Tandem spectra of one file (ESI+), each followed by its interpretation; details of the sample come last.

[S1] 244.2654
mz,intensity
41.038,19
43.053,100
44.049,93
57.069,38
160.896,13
Ion C15H34NO+, likely [M+H]+ of C15H33NO; structure open. RT 6.3 min.
Ranked candidates for C15H33NO [M+H]+: 2-(tridecan-2-ylamino)ethanol, CCCCCCCCCCCC(C)NCCO (45%) | 2-tridecoxyethanamine, CCCCCCCCCCCCCOCCN (5%) | something else (50%)
Annotated peaks: 41.038 C3H5+ | 43.053 C3H7+ | 44.049 C2H6N+ | 57.069 C4H9+

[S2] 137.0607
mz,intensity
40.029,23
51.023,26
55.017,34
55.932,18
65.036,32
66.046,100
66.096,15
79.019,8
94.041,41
Composition C8H9O2+; not identified further. Possibly formed in the source. RT 6.2 min.
Annotated peaks: 51.023 C4H3+ (C4H6O2 lost) | 55.017 C3H3O+ (C5H6O lost) | 94.041 C6H6O+•

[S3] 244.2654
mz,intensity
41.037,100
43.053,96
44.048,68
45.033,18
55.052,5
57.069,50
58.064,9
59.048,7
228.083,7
Ion C15H34NO+, likely [M+H]+ of C15H33NO; structure open. RT 6.2 min.
Ranked candidates for C15H33NO [M+H]+: 2-(tridecan-2-ylamino)ethanol, CCCCCCCCCCCC(C)NCCO (45%) | 2-tridecoxyethanamine, CCCCCCCCCCCCCOCCN (5%) | something else (50%)
Annotated peaks: 41.037 C3H5+ | 43.053 C3H7+ | 44.048 C2H6N+ | 45.033 C2H5O+ | 57.069 C4H9+ | 58.064 C3H8N+ | 59.048 C3H7O+

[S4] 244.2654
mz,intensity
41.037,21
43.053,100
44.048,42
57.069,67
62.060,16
Ion C15H34NO+, likely [M+H]+ of C15H33NO; structure open. RT 6.1 min.
Ranked candidates for C15H33NO [M+H]+: 2-(tridecan-2-ylamino)ethanol, CCCCCCCCCCCC(C)NCCO (45%) | 2-tridecoxyethanamine, CCCCCCCCCCCCCOCCN (5%) | something else (50%)
Annotated peaks: 41.037 C3H5+ | 43.053 C3H7+ | 44.048 C2H6N+ | 57.069 C4H9+ | 62.060 C2H8NO+

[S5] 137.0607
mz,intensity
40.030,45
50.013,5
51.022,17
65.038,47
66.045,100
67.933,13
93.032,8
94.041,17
Composition C8H9O2+; not identified further. RT 6.4 min.
Annotated peaks: 51.022 C4H3+ (C4H6O2 lost) | 65.038 C5H5+ (C3H4O2 lost) | 93.032 C6H5O+ (C2H4O lost) | 94.041 C6H6O+•

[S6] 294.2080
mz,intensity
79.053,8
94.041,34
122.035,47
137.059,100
Composition C17H28NO3+; not identified further. Likely class: Phenols. RT 6.2 min.
Annotated peaks: 79.053 C6H7+ | 94.041 C6H6O+• | 122.035 C7H6O2+• | 137.059 C8H9O2+

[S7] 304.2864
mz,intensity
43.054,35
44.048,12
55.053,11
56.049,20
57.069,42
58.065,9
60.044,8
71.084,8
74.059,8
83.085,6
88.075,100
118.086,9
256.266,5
Composition C17H38NO3+; not identified further. RT 6.3 min.
Ranked candidates: dodecyl-bis(2-hydroxyethyl)-(hydroxymethyl)azanium, CCCCCCCCCCCC[N+](CO)(CCO)CCO as [M]+ (18%) | N,N-bis(2-hydroxyethyl)tridecan-1-amine oxide, CCCCCCCCCCCCC[N+]([O-])(CCO)CCO as [M+H]+ (5%) | CCCCCCCCCCCCO[N+](C)(CCO)CCO as [M]+ (in silico) (4%) | something else (73%)
Annotated peaks: 43.054 C3H7+ | 44.048 C2H6N+ | 55.053 C4H7+ | 56.049 C3H6N+ | 57.069 C4H9+ | 58.065 C3H8N+ | 60.044 C2H6NO+ | 71.084 C5H11+ | 74.059 C3H8NO+ | 83.085 C6H11+ | 88.075 C4H10NO+ | 118.086 C5H12NO2+

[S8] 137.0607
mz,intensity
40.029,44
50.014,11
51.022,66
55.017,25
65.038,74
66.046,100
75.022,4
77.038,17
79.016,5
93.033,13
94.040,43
Composition C8H9O2+; not identified further. RT 6.3 min.
Annotated peaks: 51.022 C4H3+ (C4H6O2 lost) | 55.017 C3H3O+ (C5H6O lost) | 65.038 C5H5+ (C3H4O2 lost) | 77.038 C6H5+ (C2H4O2 lost) | 93.033 C6H5O+ (C2H4O lost) | 94.040 C6H6O+•

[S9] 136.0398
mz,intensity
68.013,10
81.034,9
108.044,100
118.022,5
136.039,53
Ion C7H6NO2+, likely [M+H]+ of C7H5NO2; structure open. RT 6.4 min.
Annotated peaks: 68.013 C3H2NO+ (C4H4O lost) | 108.044 C6H6NO+ (CO lost) | 136.039 C7H6NO2+ (precursor)

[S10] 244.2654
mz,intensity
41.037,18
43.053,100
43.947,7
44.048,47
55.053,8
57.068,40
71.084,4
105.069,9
Ion C15H34NO+, likely [M+H]+ of C15H33NO; structure open. RT 6.2 min.
Ranked candidates for C15H33NO [M+H]+: 2-(tridecan-2-ylamino)ethanol, CCCCCCCCCCCC(C)NCCO (45%) | 2-tridecoxyethanamine, CCCCCCCCCCCCCOCCN (5%) | something else (50%)
Annotated peaks: 43.053 C3H7+ | 44.048 C2H6N+ | 55.053 C4H7+ | 71.084 C5H11+

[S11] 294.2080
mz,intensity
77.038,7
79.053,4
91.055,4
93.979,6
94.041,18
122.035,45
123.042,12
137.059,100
[M+H]+ of Nonivamide (C17H27NO3); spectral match. CCCCCCCCC(=O)NCc1ccc(O)c(OC)c1 The isomer Nordihydrocapsaicin (COc1cc(CNC(=O)CCCCCC(C)C)ccc1O) fits about as well. RT 6.2 min.
Annotated peaks: 77.038 C6H5+ | 79.053 C6H7+ | 94.041 C6H6O+• | 122.035 C7H6O2+• | 137.059 C8H9O2+

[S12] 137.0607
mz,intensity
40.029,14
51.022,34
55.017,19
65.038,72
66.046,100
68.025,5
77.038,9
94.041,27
Composition C8H9O2+; not identified further. Possibly formed in the source. RT 6.3 min.
Annotated peaks: 51.022 C4H3+ (C4H6O2 lost) | 55.017 C3H3O+ (C5H6O lost) | 65.038 C5H5+ (C3H4O2 lost) | 77.038 C6H5+ (C2H4O2 lost) | 94.041 C6H6O+•

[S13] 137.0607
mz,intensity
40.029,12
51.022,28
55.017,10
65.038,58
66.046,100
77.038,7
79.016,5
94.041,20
Composition C8H9O2+; not identified further. RT 6.3 min.
Annotated peaks: 51.022 C4H3+ (C4H6O2 lost) | 55.017 C3H3O+ (C5H6O lost) | 65.038 C5H5+ (C3H4O2 lost) | 77.038 C6H5+ (C2H4O2 lost) | 79.016 C5H3O+ (C3H6O lost) | 94.041 C6H6O+•

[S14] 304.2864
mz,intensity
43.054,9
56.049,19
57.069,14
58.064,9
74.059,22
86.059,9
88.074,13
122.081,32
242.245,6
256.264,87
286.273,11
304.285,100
Unassigned. RT 6.3 min.

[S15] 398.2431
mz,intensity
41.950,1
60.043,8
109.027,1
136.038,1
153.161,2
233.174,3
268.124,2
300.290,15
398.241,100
No confident match or formula. RT 6.2 min.

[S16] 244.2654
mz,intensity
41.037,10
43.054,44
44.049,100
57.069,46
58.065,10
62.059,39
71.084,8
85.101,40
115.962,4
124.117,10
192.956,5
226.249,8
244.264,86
Ion C15H34NO+, likely [M+H]+ of C15H33NO; structure open. RT 6.3 min.
Ranked candidates for C15H33NO [M+H]+: 2-(tridecan-2-ylamino)ethanol, CCCCCCCCCCCC(C)NCCO (45%) | 2-tridecoxyethanamine, CCCCCCCCCCCCCOCCN (5%) | something else (50%)
Annotated peaks: 43.054 C3H7+ | 44.049 C2H6N+ | 57.069 C4H9+ | 58.065 C3H8N+ | 62.059 C2H8NO+ | 71.084 C5H11+ | 85.101 C6H13+ | 244.264 C15H34NO+ (precursor)

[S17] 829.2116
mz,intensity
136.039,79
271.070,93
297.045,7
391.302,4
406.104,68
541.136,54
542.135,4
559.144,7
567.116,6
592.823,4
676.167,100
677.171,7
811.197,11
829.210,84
No annotation. RT 6.4 min.

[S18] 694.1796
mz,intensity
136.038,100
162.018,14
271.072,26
Unknown. RT 6.0 min.

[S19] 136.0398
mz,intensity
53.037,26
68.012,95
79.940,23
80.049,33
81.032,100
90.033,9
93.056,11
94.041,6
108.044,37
Composition C7H6NO2+; not identified further. RT 6.4 min.
Annotated peaks: 53.037 C4H5+ (C3HNO2 lost) | 68.012 C3H2NO+ (C4H4O lost) | 80.049 C5H6N+ (C2O2 lost) | 81.032 C5H5O+ (C2HNO lost) | 90.033 C6H4N+ (CH2O2 lost) | 108.044 C6H6NO+ (CO lost)

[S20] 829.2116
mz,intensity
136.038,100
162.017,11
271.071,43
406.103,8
Unknown. RT 6.4 min.

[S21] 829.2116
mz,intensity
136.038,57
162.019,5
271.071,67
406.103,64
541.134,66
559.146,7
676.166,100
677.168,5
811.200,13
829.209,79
Unassigned. RT 6.4 min.

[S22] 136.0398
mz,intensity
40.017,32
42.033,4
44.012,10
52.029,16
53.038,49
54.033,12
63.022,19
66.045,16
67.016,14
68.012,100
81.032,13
Composition C7H6NO2+; not identified further. RT 6.4 min.
Annotated peaks: 40.017 C2H2N+ (C5H4O2 lost) | 53.038 C4H5+ (C3HNO2 lost) | 54.033 C3H4N+ (C4H2O2 lost) | 63.022 C5H3+ (C2H3NO2 lost) | 68.012 C3H2NO+ (C4H4O lost) | 81.032 C5H5O+ (C2HNO lost)

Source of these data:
Sample origin: Aspergillus parvulus
Mass spectrometer: 6545 Q-TOF LC/MS
Study design: Screening of filamentous fungi for production of quinones (toluquinone, terreic acid, anthraquinones) on several agar and liquid media. Extracts of colonies, agar or supernatant were analysed by UHPLC-DAD-QTOF MS to see which strains and media yield the quinones.
This injection: strain: IBT 22039; setting: agar plate screening; medium: malt extract autolysate agar (Oxoid)
Project: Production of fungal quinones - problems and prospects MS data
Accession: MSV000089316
